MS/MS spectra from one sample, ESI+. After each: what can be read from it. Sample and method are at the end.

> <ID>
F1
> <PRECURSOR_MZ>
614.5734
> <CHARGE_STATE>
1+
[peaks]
#1 614.573 16 <C37H76NO5+ (precursor)>
#2 597.546 4
#3 579.534 100 <C37H71O4+ loss of H2O + NH3>
#4 341.306 7 <C21H41O3+>
#5 327.290 11 <C20H39O3+>
#6 313.274 6 <C19H37O3+>
Best ion formula, uncertain: C37H76NO5+. RT 511 s.

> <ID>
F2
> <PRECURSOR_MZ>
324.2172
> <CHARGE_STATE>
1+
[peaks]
#1 324.216 100 <C18H30NO4+ (precursor)>
#2 307.174 1
#3 289.204 7
#4 289.168 4
#5 282.966 2
#6 279.158 29 <C16H23O4+ loss of C2H7N>
#7 279.099 11
#8 262.979 2
#9 238.917 2
#10 223.120 3
#11 205.088 15
#12 180.971 2
#13 149.022 25 <C8H5O3+>
#14 113.059 2 <C6H9O2+>
#15 104.993 2
#16 101.058 2
#17 97.064 1 <C6H9O+>
#18 59.051 2
Composition C18H30NO4+; not identified further. (p = 0.98). RT 151 s.

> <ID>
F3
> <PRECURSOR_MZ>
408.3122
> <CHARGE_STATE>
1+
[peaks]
#1 391.284 67 <C24H39O4+ loss of NH3>
#2 279.158 12 <C16H23O4+>
#3 261.148 4
#4 167.032 17
#5 149.022 100 <C8H5O3+>
#6 113.132 3
#7 71.087 3
C24H42NO4+; most likely C24H38O4 as [M+NH4]+. No structure assigned. (p = 0.96). RT 210 s.
Ranked candidates for C24H38O4 [M+NH4]+: 0.30 Bis(2-ethylhexyl) terephthalate, CCCCC(CC)COC(=O)c1ccc(C(=O)OCC(CC)CCCC)cc1; 0.05 bis(2-ethylhexyl) benzene-1,3-dicarboxylate, CCCCC(CC)COC(=O)c1cccc(C(=O)OCC(CC)CCCC)c1; 0.65 other

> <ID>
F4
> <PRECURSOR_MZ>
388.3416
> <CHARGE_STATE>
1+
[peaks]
#1 388.343 12 <C22H46NO4+ (precursor)>
#2 371.315 100 <C22H43O4+ loss of NH3>
#3 371.229 3
#4 259.190 19 <C14H27O4+>
#5 241.179 13
#6 147.065 14 <C6H11O4+>
#7 129.054 46 <C6H9O3+>
#8 111.044 13 <C6H7O2+>
#9 101.060 7 <C5H9O2+>
#10 71.087 2
Composition C22H46NO4+; not identified further. (p = 1.00). RT 245 s.

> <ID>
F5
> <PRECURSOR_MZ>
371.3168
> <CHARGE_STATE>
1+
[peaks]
#1 371.315 100 <C22H43O4+ (precursor)>
#2 268.977 7
#3 259.189 32 <C14H27O4+ (*OC(=O)CCCCC(=O)OCC(CC)CCCC)>
#4 241.179 24 <C14H25O3+ (*C(=O)CCCCC(=O)OCC(CC)CCCC)>
#5 166.951 2
#6 147.064 24 <C6H11O4+>
#7 129.053 84 <C6H9O3+>
#8 111.043 26 <C6H7O2+>
#9 101.059 15 <C5H9O2+>
#10 83.049 4 <C5H7O+>
#11 71.087 5 <C5H11+>
#12 59.062 3
#13 57.071 3
#14 55.055 2 <C4H7+>
Putatively Di(2-ethylhexyl) adipate (C22H42O4, [M+H]+): CCCCC(CC)COC(=O)CCCCC(=O)OCC(CC)CCCC. RT 209 s.

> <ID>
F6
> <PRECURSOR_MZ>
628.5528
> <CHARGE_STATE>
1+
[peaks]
#1 628.552 100 <C37H74NO6+ (precursor)>
#2 495.441 3 <C31H59O4+>
#3 467.410 56 <C29H55O4+>
#4 439.378 15 <C27H51O4+>
#5 411.347 54 <C25H47O4+>
#6 383.316 51 <C23H43O4+>
#7 355.284 3 <C21H39O4+>
#8 211.205 1
#9 183.173 2 <C12H23O+>
#10 127.111 1
Level 3: TG 34:0 | C37H70O6 | [M+NH4]+. Only the total of carbons and double bonds is known. RT 501 s.

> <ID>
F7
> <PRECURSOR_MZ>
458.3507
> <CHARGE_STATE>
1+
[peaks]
#1 458.349 100 <C25H48NO6+ (precursor)>
#2 441.322 71 <C25H45O6+ loss of NH3>
#3 315.181 38 <C16H27O6+>
#4 291.235 7
#5 271.157 2
#6 247.207 4 <C17H27O+>
#7 227.128 2
#8 209.115 3 <C12H17O3+>
#9 177.111 2
#10 165.091 6 <C10H13O2+>
#11 133.085 5
#12 121.065 6 <C8H9O+>
#13 89.061 2
#14 88.112 2
C25H48NO6+; most likely C25H44O6 as [M+NH4]+. No structure assigned. (p = 0.99). RT 97 s.
Ranked candidates for C25H44O6 [M+NH4]+: 0.50 CCCCCCC(C)(C)c1ccc(OCCOCCOCCOCCOCCO)cc1; 0.06 CCCCCCCCCc1ccc(OCCOCCOCCOCCOCCO)cc1; 0.04 CCC(C)CCC(CC)c1ccc(OCCOCCOCCOCCOCCO)cc1; 0.04 CCCCCC(C)(CC)c1ccc(OCCOCCOCCOCCOCCO)cc1; 0.36 other

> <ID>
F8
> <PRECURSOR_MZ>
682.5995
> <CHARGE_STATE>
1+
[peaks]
#1 682.597 100 <C41H80NO6+ (precursor)>
#2 665.566 2
#3 665.462 20
#4 609.398 4
#5 553.334 2
#6 552.329 1
#7 549.488 1
#8 521.457 39 <C33H61O4+>
#9 497.271 2
#10 496.268 1
#11 493.428 1
#12 465.395 25 <C29H53O4+>
#13 437.363 1
#14 411.349 1
#15 383.316 38 <C23H43O4+>
#16 183.174 1
triacylglycerol; TG 38:1; C41H76O6; [M+NH4]+. RT 532 s.

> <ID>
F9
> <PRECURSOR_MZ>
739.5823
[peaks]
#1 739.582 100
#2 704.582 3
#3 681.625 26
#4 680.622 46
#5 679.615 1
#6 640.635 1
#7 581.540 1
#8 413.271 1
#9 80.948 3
Not annotated. RT 558 s.

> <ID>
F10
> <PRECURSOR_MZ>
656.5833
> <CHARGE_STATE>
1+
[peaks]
#1 656.584 100 <C39H78NO6+ (precursor)>
#2 495.440 29 <C31H59O4+>
#3 467.410 21 <C29H55O4+>
#4 439.379 77 <C27H51O4+>
#5 411.346 27 <C25H47O4+>
#6 383.315 22 <C23H43O4+>
#7 183.173 3
Level 3: TG 36:0 | C39H74O6 | [M+NH4]+. Only the total of carbons and double bonds is known. RT 526 s.

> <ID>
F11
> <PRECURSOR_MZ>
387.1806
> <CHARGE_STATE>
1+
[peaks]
#1 387.180 99 <C22H27O6+ (precursor)>
#2 369.171 2
#3 281.102 4 <C14H17O6+>
#4 267.122 4 <C14H19O5+>
#5 147.064 2
#6 121.065 12 <C8H9O+>
#7 119.050 4
#8 105.070 100 <C8H9+>
Composition C22H27O6+; not identified further. (p = 0.99). RT 29 s.

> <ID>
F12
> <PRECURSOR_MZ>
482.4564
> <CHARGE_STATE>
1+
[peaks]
#1 482.454 26 <C30H60NO3+ (precursor)>
#2 464.447 100 <C30H58NO2+ loss of H2O>
#3 447.426 2
#4 446.440 5
#5 441.302 3
#6 434.435 3
#7 282.279 11 <C18H36NO+>
#8 264.267 88 <C18H34N+>
#9 252.269 6 <C17H34N+>
#10 200.201 2
Cer 18:1;O2/12:0, C30H59NO3, [M+H]+; ceramide by its class-specific fragments. RT 335 s.

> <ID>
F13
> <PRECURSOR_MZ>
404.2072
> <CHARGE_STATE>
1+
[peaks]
#1 404.207 42 <C22H30NO6+ (precursor)>
#2 387.181 100 <C22H27O6+ loss of NH3>
#3 385.953 3
#4 369.171 13 <C22H25O5+ loss of H2O + NH3>
#5 281.102 14 <C14H17O6+>
#6 267.123 53 <C14H19O5+>
#7 263.091 5 <C14H15O5+>
#8 147.065 24 <C6H11O4+>
#9 129.055 17 <C6H9O3+>
#10 121.065 88 <C8H9O+>
#11 119.049 7 <C8H7O+>
#12 111.044 7 <C6H7O2+>
#13 105.070 90 <C8H9+>
#14 93.070 11 <C7H9+>
#15 91.054 3
#16 85.029 4
#17 83.049 4
#18 69.035 10
C22H30NO6+; most likely C22H26O6 as [M+NH4]+. No structure assigned. (p = 0.99). RT 30 s.
Ranked candidates for C22H26O6 [M+NH4]+: 0.47 Cc1ccc(C2OC3COC(c4ccc(C)cc4)OC3C(C(O)CO)O2)cc1; 0.06 Cc1cccc(C2OC3COC(c4cccc(C)c4)OC3C(C(O)CO)O2)c1; 0.05 Cc1ccccc1C1OC2COC(c3ccccc3C)OC2C(C(O)CO)O1; 0.04 Cc1ccc(C2OCC(C3OC(c4ccc(C)cc4)OC3C(O)CO)O2)cc1; 0.38 other

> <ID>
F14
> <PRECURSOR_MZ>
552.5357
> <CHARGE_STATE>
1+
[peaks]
#1 552.535 30 <C35H70NO3+ (precursor)>
#2 534.525 100 <C35H68NO2+ loss of H2O>
#3 532.826 2
#4 516.515 34 <C35H66NO+ loss of 2 H2O>
#5 504.515 11 <C34H66NO+ loss of CH4O2>
#6 282.280 31 <C18H36NO+>
#7 270.279 5 <C17H36NO+>
#8 264.268 91 <C18H34N+>
#9 252.269 21 <C17H34N+>
Level 3: Cer 18:1;O2/17:0 | C35H69NO3 | [M+H]+. Double-bond positions are not determined. RT 430 s.

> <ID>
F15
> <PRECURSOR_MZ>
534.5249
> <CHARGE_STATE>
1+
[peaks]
#1 534.525 100 <C35H68NO2+ (precursor)>
#2 516.513 13 <C35H66NO+ loss of H2O>
#3 504.514 4 <C34H66NO+ loss of CH2O>
#4 282.280 14 <C18H36NO+>
#5 270.280 2
#6 264.269 84 <C18H34N+>
#7 252.269 9 <C17H34N+>
Composition C35H68NO2+; not identified further. (p = 1.00). RT 430 s.

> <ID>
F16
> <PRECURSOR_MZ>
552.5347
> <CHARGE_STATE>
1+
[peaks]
#1 552.535 100 <C35H70NO3+ (precursor)>
#2 534.524 59 <C35H68NO2+ loss of H2O>
#3 516.505 2
#4 282.279 30 <C18H36NO+>
#5 264.267 93 <C18H34N+>
#6 252.266 3
[M+H]+ of Cer 18:1;O2/17:0, C35H69NO3 (rule-based lipid annotation). RT 472 s.

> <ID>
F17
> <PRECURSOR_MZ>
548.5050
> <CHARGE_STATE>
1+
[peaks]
#1 548.503 92 <C35H66NO3+ (precursor)>
#2 531.476 15 <C35H63O3+ loss of NH3>
#3 475.414 100 <C31H55O3+ loss of C4H11N>
#4 419.351 80 <C27H47O3+>
#5 219.175 2
#6 205.121 3
#7 167.070 17 <C9H11O3+>
#8 163.111 4 <C11H15O+>
#9 149.059 30 <C9H9O2+>
#10 107.049 12 <C7H7O+>
Composition C35H66NO3+; not identified further. Likely class: Fatty Acyls. (p = 1.00). RT 496 s.

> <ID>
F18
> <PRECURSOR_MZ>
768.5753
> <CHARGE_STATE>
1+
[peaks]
#1 768.576 11 <C40H83NO10P+ (precursor)>
#2 751.550 13 <C40H80O10P+ loss of NH3>
#3 579.535 100 <C37H71O4+>
#4 577.691 2
#5 327.290 5 <C20H39O3+>
phosphatidylglycerol (or its isomer BMP); PG 34:0; C40H79O10P; [M+NH4]+. RT 388 s.

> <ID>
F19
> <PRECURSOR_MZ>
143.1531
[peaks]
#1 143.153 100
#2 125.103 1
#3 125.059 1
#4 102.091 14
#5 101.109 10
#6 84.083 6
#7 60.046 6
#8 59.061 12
Unassigned. RT 417 s.

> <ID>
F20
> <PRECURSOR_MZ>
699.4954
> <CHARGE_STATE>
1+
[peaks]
#1 699.496 100 <C37H73NaO8P+ (precursor)>
#2 601.516 21 <C37H70NaO4+ loss of H3PO4>
#3 579.536 16
#4 447.245 1
#5 120.966 1
C37H73NaO8P+; most likely C37H73O8P as [M+Na]+. No structure assigned. (p = 0.99). RT 655 s.

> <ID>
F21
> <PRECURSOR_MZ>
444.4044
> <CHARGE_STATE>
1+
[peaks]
#1 444.405 23 <C26H54NO4+ (precursor)>
#2 427.378 100 <C26H51O4+ loss of NH3>
#3 315.255 23
#4 297.241 12
#5 203.126 7 <C10H19O4+>
#6 185.117 94 <C10H17O3+>
#7 139.111 13 <C9H15O+>
#8 121.101 6 <C9H13+>
#9 71.087 2
C26H54NO4+; most likely C26H50O4 as [M+NH4]+. No structure assigned. Likely class: Fatty Acyls. (p = 1.00). RT 334 s.
Ranked candidates for C26H50O4 [M+NH4]+: 0.30 Dioctyl sebacate, CCCCCCCCOC(=O)CCCCCCCCC(=O)OCCCCCCCC; 0.09 bis (2ethylhexyl) sebacate, CCCCC(CC)COC(=O)CCCCCCCCC(=O)OCC(CC)CCCC; 0.07 bis(6-methylheptyl) decanedioate, CC(C)CCCCCOC(=O)CCCCCCCCC(=O)OCCCCCC(C)C; 0.54 other

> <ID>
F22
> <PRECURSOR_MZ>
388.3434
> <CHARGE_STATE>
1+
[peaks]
#1 388.339 14 <C22H46NO4+ (precursor)>
#2 371.315 100 <C22H43O4+ loss of NH3>
#3 259.188 23 <C14H27O4+>
#4 241.177 17
#5 147.064 17 <C6H11O4+>
#6 129.054 57 <C6H9O3+>
#7 111.043 16 <C6H7O2+>
#8 101.060 9 <C5H9O2+>
#9 83.050 2
#10 71.086 3
Composition C22H46NO4+; not identified further. Likely class: Fatty Acyls. (p = 1.00). RT 210 s.

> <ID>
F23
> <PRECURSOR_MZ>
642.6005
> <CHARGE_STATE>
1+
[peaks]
#1 642.607 18 <C39H80NO5+ (precursor)>
#2 625.573 3
#3 607.567 100 <C39H75O4+ loss of H2O + NH3>
#4 341.305 24 <C21H41O3+>
Best ion formula, uncertain: C39H80NO5+. RT 536 s.

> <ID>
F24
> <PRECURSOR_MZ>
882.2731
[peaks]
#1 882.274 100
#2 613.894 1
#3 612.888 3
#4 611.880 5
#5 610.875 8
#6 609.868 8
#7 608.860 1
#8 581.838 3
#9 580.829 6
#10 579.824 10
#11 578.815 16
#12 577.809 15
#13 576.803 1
No annotation. RT 616 s.

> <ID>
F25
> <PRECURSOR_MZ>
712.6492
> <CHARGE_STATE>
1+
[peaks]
#1 712.646 100 <C43H86NO6+ (precursor)>
#2 523.471 5 <C33H63O4+>
#3 495.441 56 <C31H59O4+>
#4 467.409 39 <C29H55O4+>
#5 439.377 27 <C27H51O4+>
#6 411.347 3 <C25H47O4+>
Lipid: TG 40:0 (C43H82O6, [M+NH4]+). RT 571 s.

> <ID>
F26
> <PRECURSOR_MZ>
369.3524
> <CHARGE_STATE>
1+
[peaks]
#1 369.352 100 <C27H45+ (precursor)>
#2 287.274 4 <C21H35+ loss of C6H10>
#3 259.241 5 <C19H31+>
#4 257.226 5 <C19H29+>
#5 243.210 6 <C18H27+>
#6 233.226 4 <C17H29+>
#7 215.179 6 <C16H23+>
#8 203.179 4 <C15H23+>
#9 189.163 4 <C14H21+>
#10 175.148 7 <C13H19+>
#11 161.132 16 <C12H17+>
#12 149.132 6 <C11H17+>
#13 147.116 13 <C11H15+>
#14 135.116 9 <C10H15+>
#15 133.101 4 <C10H13+>
#16 119.085 3 <C9H11+>
#17 109.101 4 <C8H13+>
#18 95.086 4 <C7H11+>
Composition C27H45+; not identified further. (p = 1.00). RT 672 s.

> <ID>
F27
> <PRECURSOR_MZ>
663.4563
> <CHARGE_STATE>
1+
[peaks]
#1 663.454 100 <C42H64O4P+ (precursor)>
#2 661.343 1
#3 607.392 62 <C38H56O4P+ loss of C4H8>
#4 551.329 44 <C34H48O4P+>
#5 495.266 36 <C30H40O4P+>
#6 439.204 12 <C26H32O4P+>
#7 383.141 4 <C22H24O4P+>
#8 327.076 2
C42H63O4P, seen as [M+H]+. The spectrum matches Tris(2,4-di-tert-butylphenyl)phosphate, CC(C)(C)c1ccc(OP(=O)(Oc2ccc(C(C)(C)C)cc2C(C)(C)C)Oc2ccc(C(C)(C)C)cc2C(C)(C)C)c(C(C)(C)C)c1 (MSI level 2). RT 459 s.

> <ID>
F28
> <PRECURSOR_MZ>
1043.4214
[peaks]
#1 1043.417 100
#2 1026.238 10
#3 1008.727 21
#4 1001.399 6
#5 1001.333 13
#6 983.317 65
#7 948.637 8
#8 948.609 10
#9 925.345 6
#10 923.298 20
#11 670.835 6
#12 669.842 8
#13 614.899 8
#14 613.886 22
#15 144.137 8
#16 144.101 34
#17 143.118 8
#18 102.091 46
Unassigned. RT 631 s.

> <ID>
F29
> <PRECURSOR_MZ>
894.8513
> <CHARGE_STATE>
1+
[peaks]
#1 894.850 100 <C56H112NO6+ (precursor)>
#2 859.713 1
#3 607.567 61 <C39H75O4+>
#4 579.534 32 <C37H71O4+>
C56H112NO6+; most likely C56H108O6 as [M+NH4]+. No structure assigned. (p = 1.00). RT 676 s.

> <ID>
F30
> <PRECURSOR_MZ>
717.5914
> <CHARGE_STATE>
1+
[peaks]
#1 717.590 100 <C40H82N2O6P+ (precursor)>
#2 715.305 7
#3 699.581 15 <C40H80N2O5P+ loss of H2O>
#4 640.508 1
#5 516.513 1
#6 185.167 2
#7 184.961 5
#8 184.856 2
#9 184.072 63 <C5H15NO4P+>
#10 124.999 5 <C2H6O4P+>
#11 86.097 2
Fragments are those of a sphingomyelin. Mass fits SM 35:1;O2, C40H81N2O6P, as [M+H]+. RT 372 s.

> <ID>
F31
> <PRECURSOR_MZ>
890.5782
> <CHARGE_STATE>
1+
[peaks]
#1 890.578 19 <C46H85NO13P+ (precursor)>
#2 873.552 23 <C46H82O13P+ loss of NH3>
#3 613.519 100 <C40H69O4+>
#4 327.289 7 <C20H39O3+>
C46H85NO13P+; most likely C46H81O13P as [M+NH4]+. No structure assigned. (p = 0.99). RT 344 s.

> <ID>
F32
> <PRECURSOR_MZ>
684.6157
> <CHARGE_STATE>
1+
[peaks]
#1 684.615 100 <C41H82NO6+ (precursor)>
#2 523.471 2
#3 495.439 12 <C31H59O4+>
#4 467.410 78 <C29H55O4+>
#5 439.379 47 <C27H51O4+>
#6 411.347 10 <C25H47O4+>
#7 183.173 2
triacylglycerol; TG 38:0; C41H78O6; [M+NH4]+. RT 549 s.

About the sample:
Organism: Mus musculus
Strain: C57BL/6
Run type: standard
Material: lipid standards
Dataset: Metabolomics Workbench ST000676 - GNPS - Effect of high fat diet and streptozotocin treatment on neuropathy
